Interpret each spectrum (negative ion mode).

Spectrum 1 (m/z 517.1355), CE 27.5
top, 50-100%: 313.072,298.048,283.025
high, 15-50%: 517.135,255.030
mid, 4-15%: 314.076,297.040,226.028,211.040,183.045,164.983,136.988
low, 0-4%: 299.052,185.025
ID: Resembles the [M-H]- spectrum of linaroside (COc1ccc(-c2cc(=O)c3c(O)c(OC)c(OC4OC(CO)C(O)C(O)C4O)cc3o2)cc1, m/z 475.1246); the precursor differs by +C2H2O. Formula C25H26O12, [M-H]-. The scaffold is a hypothesis.
Annotated peaks: m/z 517.135 precursor | m/z 313.072 C17H13O6- | m/z 298.048 C16H10O6-• | m/z 297.040 C16H9O6- | m/z 211.040 C13H7O3- | m/z 183.045 C12H7O2-

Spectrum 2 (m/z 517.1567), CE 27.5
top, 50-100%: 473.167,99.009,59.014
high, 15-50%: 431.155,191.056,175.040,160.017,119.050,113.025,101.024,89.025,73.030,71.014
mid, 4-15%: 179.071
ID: Ion formula C22H29O14-; adduct and structure open. (p = 0.99).
Annotated peaks: m/z 473.167 C21H29O12- (CO2 lost) | m/z 431.155 C19H27O11- (C3H2O3 lost) | m/z 191.056 C7H11O6- | m/z 179.071 C10H11O3- | m/z 175.040 C10H7O3- | m/z 119.050 C8H7O- | m/z 113.025 C5H5O3- | m/z 101.024 C4H5O3- | m/z 99.009 C4H3O3- | m/z 89.025 C3H5O3- | m/z 73.030 C3H5O2- | m/z 71.014 C3H3O2- | m/z 59.014 C2H3O2-

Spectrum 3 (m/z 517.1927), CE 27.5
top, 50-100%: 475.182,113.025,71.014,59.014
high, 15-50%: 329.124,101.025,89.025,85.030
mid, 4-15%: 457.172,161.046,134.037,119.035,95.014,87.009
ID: Ion formula C23H33O13-; adduct and structure open. (p = 1.00).
Annotated peaks: m/z 475.182 C21H31O12- (C2H2O lost) | m/z 457.172 C21H29O11- (C2H4O2 lost) | m/z 329.124 C15H21O8- (C8H12O5 lost) | m/z 161.046 C6H9O5- | m/z 134.037 C8H6O2-• | m/z 119.035 C4H7O4- | m/z 113.025 C5H5O3- | m/z 101.025 C4H5O3- | m/z 95.014 C5H3O2- | m/z 89.025 C3H5O3- | m/z 87.009 C3H3O3- | m/z 85.030 C4H5O2- | m/z 71.014 C3H3O2- | m/z 59.014 C2H3O2-

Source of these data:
Source given for the study: Scutellaria barbata
Mass spectrometer: Q Exactive
Data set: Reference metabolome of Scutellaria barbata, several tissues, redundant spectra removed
